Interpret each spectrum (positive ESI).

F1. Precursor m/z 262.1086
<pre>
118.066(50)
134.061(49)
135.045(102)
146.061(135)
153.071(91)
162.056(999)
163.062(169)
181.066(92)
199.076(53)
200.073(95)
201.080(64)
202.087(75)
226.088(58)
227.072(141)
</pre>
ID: Composition C14H16NO4+; not identified further. Confidence 1.00. tR 0.4 min.
Annotated peaks: 227.072 C14H11O3+; 226.088 C14H12NO2+; 202.087 C12H12NO2+; 200.073 C12H10NO2+; 199.076 C13H11O2+; 181.066 C13H9O+; 162.056 C9H8NO2+; 153.071 C12H9+; 146.061 C9H8NO+; 135.045 C8H7O2+; 134.061 C8H8NO+; 118.066 C8H8N+

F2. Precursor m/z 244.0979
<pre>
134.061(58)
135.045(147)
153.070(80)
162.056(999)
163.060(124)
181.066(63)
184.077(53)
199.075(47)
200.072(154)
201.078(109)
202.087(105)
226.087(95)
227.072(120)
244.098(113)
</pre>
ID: Composition C14H14NO3+; not identified further. Confidence 0.99. tR 0.4 min.
Annotated peaks: 244.098 C14H14NO3+ (precursor); 227.072 C14H11O3+; 226.087 C14H12NO2+; 202.087 C12H12NO2+; 200.072 C12H10NO2+; 199.075 C13H11O2+; 184.077 C12H10NO+; 181.066 C13H9O+; 162.056 C9H8NO2+; 153.070 C12H9+; 135.045 C8H7O2+; 134.061 C8H8NO+

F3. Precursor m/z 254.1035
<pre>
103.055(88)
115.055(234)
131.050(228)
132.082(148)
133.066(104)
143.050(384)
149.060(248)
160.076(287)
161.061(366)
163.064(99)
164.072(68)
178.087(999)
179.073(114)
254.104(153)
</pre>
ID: Likely formula C12H15NO5 ([M+H]+, ion C12H16NO5+). Likely class: Tetrahydroisoquinolines. Confidence 0.97. tR 0.5 min.
Annotated peaks: 254.104 C12H16NO5+ (precursor); 179.073 C10H11O3+; 178.087 C10H12NO2+; 164.072 C9H10NO2+; 161.061 C10H9O2+; 160.076 C10H10NO+; 149.060 C9H9O2+; 143.050 C10H7O+; 133.066 C9H9O+; 132.082 C9H10N+; 131.050 C9H7O+; 115.055 C9H7+; 103.055 C8H7+

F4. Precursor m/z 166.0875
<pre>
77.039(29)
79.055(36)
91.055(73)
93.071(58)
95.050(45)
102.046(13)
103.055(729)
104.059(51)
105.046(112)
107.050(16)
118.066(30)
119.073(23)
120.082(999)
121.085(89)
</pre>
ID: [M+H]+, C9H11NO2, NC(Cc1ccccc1)C(=O)O, Phenylalanine [level 2]. tR 0.5 min.
Annotated peaks: 120.082 C8H10N+ phenylalanine immonium; 118.066 C8H8N+; 103.055 C8H7+; 95.050 C6H7O+; 93.071 C7H9+; 91.055 C7H7+ benzyl/tropylium; 79.055 C6H7+

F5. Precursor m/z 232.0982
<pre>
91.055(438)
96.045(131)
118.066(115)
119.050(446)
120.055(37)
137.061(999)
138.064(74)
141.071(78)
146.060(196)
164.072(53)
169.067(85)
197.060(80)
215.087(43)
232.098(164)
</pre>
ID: Composition C13H14NO3+; not identified further. Confidence 0.99. tR 0.6 min.
Annotated peaks: 232.098 C13H14NO3+ (precursor); 197.060 C13H9O2+; 169.067 C12H9O+; 164.072 C9H10NO2+; 146.060 C9H8NO+; 141.071 C11H9+; 137.061 C8H9O2+; 119.050 C8H7O+; 118.066 C8H8N+; 96.045 C5H6NO+; 91.055 C7H7+

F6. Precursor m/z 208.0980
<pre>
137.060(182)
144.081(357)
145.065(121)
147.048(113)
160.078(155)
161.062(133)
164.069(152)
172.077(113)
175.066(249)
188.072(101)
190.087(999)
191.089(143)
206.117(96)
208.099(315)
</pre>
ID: Likely formula C11H13NO3 ([M+H]+, ion C11H14NO3+). Confidence 0.70. tR 0.6 min.
Candidates for C11H13NO3 [M+H]+, with the chance of each: CC(O)C1=NCCc2cc(O)c(O)cc21 (in silico): 16%; other: 84%
Annotated peaks: 208.099 C11H14NO3+ (precursor); 190.087 C11H12NO2+; 172.077 C11H10NO+; 161.062 C10H9O2+; 160.078 C10H10NO+; 145.065 C10H9O+; 144.081 C10H10N+; 137.060 C8H9O2+

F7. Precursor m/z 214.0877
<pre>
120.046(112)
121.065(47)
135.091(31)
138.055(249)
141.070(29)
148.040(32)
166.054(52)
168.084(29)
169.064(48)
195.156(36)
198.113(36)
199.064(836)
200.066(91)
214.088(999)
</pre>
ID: Tentative composition C13H12NO2+. Confidence 0.73. tR 0.7 min.
Annotated peaks: 214.088 C13H12NO2+ (precursor); 169.064 C12H9O+; 138.055 C7H8NO2+; 121.065 C8H9O+; 120.046 C7H6NO+

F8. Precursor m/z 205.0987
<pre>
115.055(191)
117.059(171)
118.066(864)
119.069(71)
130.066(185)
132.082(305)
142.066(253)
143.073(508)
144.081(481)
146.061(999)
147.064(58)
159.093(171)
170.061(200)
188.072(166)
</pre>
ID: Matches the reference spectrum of Tryptophan. Formula C11H12N2O2, ion [M+H]+, structure NC(Cc1c[nH]c2ccccc12)C(=O)O. Isomers are not excluded. Class: Organoheterocyclic compounds / Indoles and derivatives. tR 0.9 min.
Annotated peaks: 188.072 C11H10NO2+; 170.061 C11H8NO+; 159.093 C10H11N2+ tryptophan immonium; 146.061 C9H8NO+; 144.081 C10H10N+; 142.066 C10H8N+; 132.082 C9H10N+; 130.066 C9H8N+ indolylmethyl (quinolinium); 118.066 C8H8N+; 115.055 C9H7+

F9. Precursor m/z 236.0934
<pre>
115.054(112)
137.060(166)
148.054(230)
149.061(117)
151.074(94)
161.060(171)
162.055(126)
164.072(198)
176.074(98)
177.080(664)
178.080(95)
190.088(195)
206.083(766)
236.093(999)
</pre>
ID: Likely formula C12H13NO4 ([M+H]+, ion C12H14NO4+). Confidence 0.85. tR 2.1 min.
Candidates for C12H13NO4 [M+H]+, with the chance of each: O=C1COCC2c3cc(O)c(O)cc3CCN12 (in silico): 14%; O=CN1CCc2cc(O)c(O)cc2C12COC2 (in silico): 5%; other: 81%
Annotated peaks: 236.093 C12H14NO4+ (precursor); 206.083 C11H12NO3+; 190.088 C11H12NO2+; 164.072 C9H10NO2+; 162.055 C9H8NO2+; 161.060 C10H9O2+; 149.061 C9H9O2+; 137.060 C8H9O2+; 115.054 C9H7+

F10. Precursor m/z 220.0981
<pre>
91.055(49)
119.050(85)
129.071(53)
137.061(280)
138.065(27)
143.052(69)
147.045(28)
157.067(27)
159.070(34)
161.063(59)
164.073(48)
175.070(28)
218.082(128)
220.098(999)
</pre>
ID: Composition C12H14NO3+; not identified further. Confidence 1.00. tR 2.2 min.
Annotated peaks: 220.098 C12H14NO3+ (precursor); 164.073 C9H10NO2+; 161.063 C10H9O2+; 157.067 C11H9O+; 147.045 C9H7O2+; 137.061 C8H9O2+; 129.071 C10H9+; 119.050 C8H7O+; 91.055 C7H7+

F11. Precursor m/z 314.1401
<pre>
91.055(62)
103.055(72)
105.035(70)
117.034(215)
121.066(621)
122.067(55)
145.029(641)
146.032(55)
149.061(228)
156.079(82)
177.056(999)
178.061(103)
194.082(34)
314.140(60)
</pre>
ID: Neutral formula C18H19NO4 ([M+H]+); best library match feruloyltyramine, SMILES C(Cc1ccc(O)cc1)NC(=O)C=Cc1ccc(O)c(OC)c1. No standard was run, so an isomer is possible. Belongs to Benzenoids / Phenols. tR 4.4 min.
Annotated peaks: 314.140 C18H20NO4+ (precursor); 194.082 C10H12NO3+; 177.056 C10H9O3+ feruloyl acylium; 149.061 C9H9O2+; 145.029 C9H5O2+; 121.066 C8H9O+; 117.034 C8H5O+; 103.055 C8H7+; 91.055 C7H7+ benzyl/tropylium

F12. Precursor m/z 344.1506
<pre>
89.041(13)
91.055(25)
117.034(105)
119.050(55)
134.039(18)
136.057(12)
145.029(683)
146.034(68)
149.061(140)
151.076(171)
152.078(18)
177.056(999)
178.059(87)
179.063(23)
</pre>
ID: n-feruloyl-3-methoxytyramine, C19H21NO5, [M+H]+, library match (level 2). SMILES COc1cc(C=CC(O)=NCCc2ccc(O)c(OC)c2)ccc1O. tR 4.5 min.
Annotated peaks: 177.056 C10H9O3+; 151.076 C9H11O2+; 149.061 C9H9O2+; 145.029 C9H5O2+; 119.050 C8H7O+; 117.034 C8H5O+

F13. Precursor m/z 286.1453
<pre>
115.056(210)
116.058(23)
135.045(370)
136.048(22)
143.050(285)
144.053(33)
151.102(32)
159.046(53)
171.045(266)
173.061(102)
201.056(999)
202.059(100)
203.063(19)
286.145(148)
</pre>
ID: Level 2: Piperine | C17H19NO3 | [M+H]+ | O=C(C=CC=Cc1ccc2c(c1)OCO2)N1CCCCC1 Isomers are not excluded. tR 6.0 min.
Annotated peaks: 286.145 C17H20NO3+ (precursor); 201.056 C12H9O3+; 173.061 C11H9O2+; 171.045 C11H7O2+; 159.046 C10H7O2+; 143.050 C10H7O+; 135.045 C8H7O2+; 115.056 C9H7+

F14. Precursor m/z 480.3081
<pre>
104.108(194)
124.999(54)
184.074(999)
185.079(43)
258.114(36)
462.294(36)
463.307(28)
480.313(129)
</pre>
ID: [M+H]+ of LPC 15:1, C23H46NO7P (rule-based lipid annotation). tR 6.4 min.
Annotated peaks: 480.313 C23H47NO7P+ (precursor); 184.074 C5H15NO4P+; 104.108 C5H14NO+

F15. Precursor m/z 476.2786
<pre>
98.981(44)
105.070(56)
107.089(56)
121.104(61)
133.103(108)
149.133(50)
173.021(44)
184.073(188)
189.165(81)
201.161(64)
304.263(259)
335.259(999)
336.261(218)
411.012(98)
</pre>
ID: Composition C23H43NO7P+; not identified further. Confidence 1.00. tR 6.5 min.
Annotated peaks: 335.259 C21H35O3+; 189.165 C14H21+; 184.073 C5H15NO4P+; 173.021 C3H10O6P+; 149.133 C11H17+; 133.103 C10H13+; 105.070 C8H9+

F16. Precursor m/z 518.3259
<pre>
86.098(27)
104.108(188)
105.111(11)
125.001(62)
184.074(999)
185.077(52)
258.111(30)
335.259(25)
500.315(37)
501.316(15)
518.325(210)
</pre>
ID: Lipid: LPC 18:3 (C26H48NO7P, [M+H]+). Double-bond position and branching are not determined. tR 6.5 min.
Annotated peaks: 518.325 C26H49NO7P+ (precursor); 184.074 C5H15NO4P+; 125.001 C2H6O4P+; 104.108 C5H14NO+

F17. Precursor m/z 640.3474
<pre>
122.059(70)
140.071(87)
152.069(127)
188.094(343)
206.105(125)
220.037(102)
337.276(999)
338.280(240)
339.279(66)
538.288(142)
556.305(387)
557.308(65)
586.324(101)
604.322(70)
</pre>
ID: Likely formula C29H54NO12P ([M+H]+, ion C29H55NO12P+). Likely class: Glycerophospholipids. Confidence 0.98. tR 6.6 min.
Candidates for C29H54NO12P [M+H]+, with the chance of each: CCCCCC=CCC=CCCCCCCCC(=O)OCC(O)COP(=O)(O)OCCNCC1(O)OCC(O)C(O)C1O: 44%; CCCCCC=CCC=CCCCCCCCC(=O)OC(CO)COP(=O)(O)OCCNCC1(O)OCC(O)C(O)C1O: 27%; Hexosyl LPE 18:2, CCCCCC=CCC=CCCCCCCCC(=O)OC(CO)COP(=O)(O)OCCNC1OC(CO)C(O)C(O)C1O: 6%; other: 23%
Annotated peaks: 604.322 C29H51NO10P+; 556.305 C28H47NO8P+; 337.276 C21H37O3+; 220.037 C7H11NO5P+; 206.105 C8H16NO5+; 188.094 C8H14NO4+; 140.071 C7H10NO2+

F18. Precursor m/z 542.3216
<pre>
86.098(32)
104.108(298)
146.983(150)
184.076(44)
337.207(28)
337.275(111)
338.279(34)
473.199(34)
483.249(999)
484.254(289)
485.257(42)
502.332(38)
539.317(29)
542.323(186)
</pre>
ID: Likely formula C26H50NO7P ([M+Na]+, ion C26H50NNaO7P+). Likely class: Glycerophospholipids. Confidence 0.99. tR 6.8 min.
Annotated peaks: 542.323 C26H50NNaO7P+ (precursor); 483.249 C23H41NaO7P+; 146.983 C2H5NaO4P+; 104.108 C5H14NO+

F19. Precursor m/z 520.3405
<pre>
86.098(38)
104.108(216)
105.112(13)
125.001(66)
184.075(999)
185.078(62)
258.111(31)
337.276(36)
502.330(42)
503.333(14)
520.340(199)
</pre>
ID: lysophosphatidylcholine; LPC 18:2; C26H50NO7P; [M+H]+. tR 6.8 min.
Annotated peaks: 520.340 C26H51NO7P+ (precursor); 502.330 C26H49NO6P+; 184.075 C5H15NO4P+; 125.001 C2H6O4P+; 104.108 C5H14NO+

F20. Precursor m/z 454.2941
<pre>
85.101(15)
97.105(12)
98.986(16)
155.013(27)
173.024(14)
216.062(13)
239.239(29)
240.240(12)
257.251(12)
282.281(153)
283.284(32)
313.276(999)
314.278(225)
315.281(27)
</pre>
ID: Fragments are those of a lysophosphatidylethanolamine. Mass fits LPE 16:0, C21H44NO7P, as [M+H]+. The spectrum gives chain length, not branching or attachment site. tR 7.0 min.
Annotated peaks: 313.276 C19H37O3+; 282.281 C18H36NO+

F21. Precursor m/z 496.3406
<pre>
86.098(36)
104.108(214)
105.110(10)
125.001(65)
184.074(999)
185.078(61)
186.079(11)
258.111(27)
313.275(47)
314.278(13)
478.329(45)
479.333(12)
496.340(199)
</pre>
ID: Level 3: LPC 16:0 | C24H50NO7P | [M+H]+. tR 7.0 min.
Annotated peaks: 496.340 C24H51NO7P+ (precursor); 478.329 C24H49NO6P+; 313.275 C19H37O3+; 184.074 C5H15NO4P+; 125.001 C2H6O4P+; 104.108 C5H14NO+

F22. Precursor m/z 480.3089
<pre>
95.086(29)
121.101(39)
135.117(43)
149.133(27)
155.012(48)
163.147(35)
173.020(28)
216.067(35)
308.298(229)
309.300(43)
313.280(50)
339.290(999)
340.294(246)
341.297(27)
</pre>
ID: LPE 18:1, C23H46NO7P, [M+H]+; lysophosphatidylethanolamine by its class-specific fragments. Double-bond position and branching are not determined. tR 7.2 min.
Annotated peaks: 339.290 C21H39O3+; 308.298 C20H38NO+; 155.012 C3H8O5P+; 135.117 C10H15+

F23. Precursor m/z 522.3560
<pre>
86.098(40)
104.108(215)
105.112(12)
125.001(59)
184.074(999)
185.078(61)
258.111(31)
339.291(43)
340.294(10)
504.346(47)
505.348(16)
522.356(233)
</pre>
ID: Lipid: LPC 18:1 (C26H52NO7P, [M+H]+). Double-bond position and branching are not determined. tR 7.2 min.
Annotated peaks: 522.356 C26H53NO7P+ (precursor); 504.346 C26H51NO6P+; 339.291 C21H39O3+; 184.074 C5H15NO4P+; 125.001 C2H6O4P+; 104.108 C5H14NO+

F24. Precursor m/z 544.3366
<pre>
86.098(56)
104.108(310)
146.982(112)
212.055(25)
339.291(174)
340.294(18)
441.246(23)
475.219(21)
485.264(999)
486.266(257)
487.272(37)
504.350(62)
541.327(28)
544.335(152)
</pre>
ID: C26H52NO7P, [M+Na]+: LPC 18:1 or an isomer (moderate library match). tR 7.2 min.
Annotated peaks: 485.264 C23H43NaO7P+; 146.982 C2H5NaO4P+; 104.108 C5H14NO+; 86.098 C5H12N+

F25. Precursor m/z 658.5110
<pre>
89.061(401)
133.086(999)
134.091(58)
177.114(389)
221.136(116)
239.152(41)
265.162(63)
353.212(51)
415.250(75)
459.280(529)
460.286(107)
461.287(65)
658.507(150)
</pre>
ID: Likely formula C33H68O11 ([M+NH4]+, ion C33H72NO11+). Likely class: Organooxygen compounds. Confidence 0.92. tR 8.1 min.
Candidates for C33H68O11 [M+NH4]+, with the chance of each: CCCCCCCCCCCC(C)OCCOCCOCCOCCOCCOCCOCCOCCOCCOCCO: 13%; C13-Alcohol-10-ethoxylate, CCCCCCCCCCCCCOCCOCCOCCOCCOCCOCCOCCOCCOCCOCCO: 11%; other: 76%
Annotated peaks: 459.280 C20H43O11+; 265.162 C19H21O+; 239.152 C10H23O6+; 221.136 C17H17+; 177.114 C8H17O4+; 133.086 C6H13O3+; 89.061 C4H9O2+

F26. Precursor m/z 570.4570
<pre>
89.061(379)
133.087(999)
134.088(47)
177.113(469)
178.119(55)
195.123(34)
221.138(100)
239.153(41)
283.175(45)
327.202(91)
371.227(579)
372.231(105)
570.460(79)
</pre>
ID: Likely formula C29H60O9 ([M+NH4]+, ion C29H64NO9+). Likely class: Organooxygen compounds. Confidence 0.94. tR 8.1 min.
Candidates for C29H60O9 [M+NH4]+, with the chance of each: CCCCCCCCCCCC(C)OCCOCCOCCOCCOCCOCCOCCOCCO: 26%; CCCCCCCCCCCCCOCCOCCOCCOCCOCCOCCOCCOCCO: 14%; CCCCCCCCCCC(CC)OCCOCCOCCOCCOCCOCCOCCOCCO (in silico): 4%; CCCCCCC(CCCCCC)OCCOCCOCCOCCOCCOCCOCCOCCO (in silico): 3%; other: 53%
Annotated peaks: 570.460 C29H64NO9+ (precursor); 371.227 C16H35O9+; 327.202 C14H31O8+; 283.175 C12H27O7+; 221.138 C10H21O5+; 177.113 C8H17O4+; 133.087 C6H13O3+; 89.061 C4H9O2+

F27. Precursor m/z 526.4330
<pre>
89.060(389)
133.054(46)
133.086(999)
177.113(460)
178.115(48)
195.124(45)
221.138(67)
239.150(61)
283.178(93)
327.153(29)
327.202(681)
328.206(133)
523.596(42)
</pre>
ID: Likely formula C27H56O8 ([M+NH4]+, ion C27H60NO8+). Likely class: Organooxygen compounds. Confidence 0.97. tR 8.1 min.
Candidates for C27H56O8 [M+NH4]+, with the chance of each: CCCCCCCCCCCCCOCCOCCOCCOCCOCCOCCOCCO: 19%; CCCCCCCCCCCC(C)OCCOCCOCCOCCOCCOCCOCCO (in silico): 10%; other: 71%
Annotated peaks: 327.202 C14H31O8+; 283.178 C12H27O7+; 239.150 C10H23O6+; 195.124 C8H19O5+

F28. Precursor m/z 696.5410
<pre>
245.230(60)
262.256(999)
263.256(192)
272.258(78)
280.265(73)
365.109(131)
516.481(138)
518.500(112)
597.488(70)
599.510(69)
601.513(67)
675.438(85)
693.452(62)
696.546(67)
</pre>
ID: Likely formula C40H73NO8 ([M+H]+, ion C40H74NO8+). Likely class: Sphingolipids. Confidence 0.95. tR 10.0 min.
Annotated peaks: 696.546 C40H74NO8+ (precursor); 601.513 C35H69O7+; 599.510 C39H67O4+; 597.488 C39H65O4+; 518.500 C34H64NO2+; 516.481 C34H62NO2+; 280.265 C18H34NO+; 272.258 C16H34NO2+; 262.256 C18H32N+; 245.230 C18H29+

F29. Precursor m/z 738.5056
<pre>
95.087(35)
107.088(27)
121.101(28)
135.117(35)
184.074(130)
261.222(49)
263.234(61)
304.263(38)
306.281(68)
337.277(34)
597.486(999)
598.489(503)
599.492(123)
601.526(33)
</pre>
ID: Composition C41H73NO8P+; not identified further. Likely class: Glycerophospholipids. Confidence 1.00. tR 10.1 min.
Annotated peaks: 306.281 C20H36NO+; 261.222 C18H29O+; 184.074 C5H15NO4P+

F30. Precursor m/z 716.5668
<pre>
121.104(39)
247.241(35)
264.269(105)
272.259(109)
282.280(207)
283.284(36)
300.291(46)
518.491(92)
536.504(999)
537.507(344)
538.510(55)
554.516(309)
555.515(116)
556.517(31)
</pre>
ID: Likely formula C40H77NO9 ([M+H]+, ion C40H78NO9+). Likely class: Sphingolipids. Confidence 0.99. tR 10.2 min.
Annotated peaks: 555.515 C38H67O2+; 554.516 C34H68NO4+; 536.504 C34H66NO3+; 300.291 C18H38NO2+; 282.280 C18H36NO+; 272.259 C16H34NO2+; 264.269 C18H34N+

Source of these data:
Source given for the study: food metagenome
Mass spectrometer: maXis
Study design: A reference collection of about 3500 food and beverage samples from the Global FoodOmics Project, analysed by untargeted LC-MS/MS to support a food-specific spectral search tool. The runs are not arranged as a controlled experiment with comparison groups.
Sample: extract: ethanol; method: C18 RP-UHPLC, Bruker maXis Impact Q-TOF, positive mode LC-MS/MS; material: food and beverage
Title: Global Foodomics dataset 3500
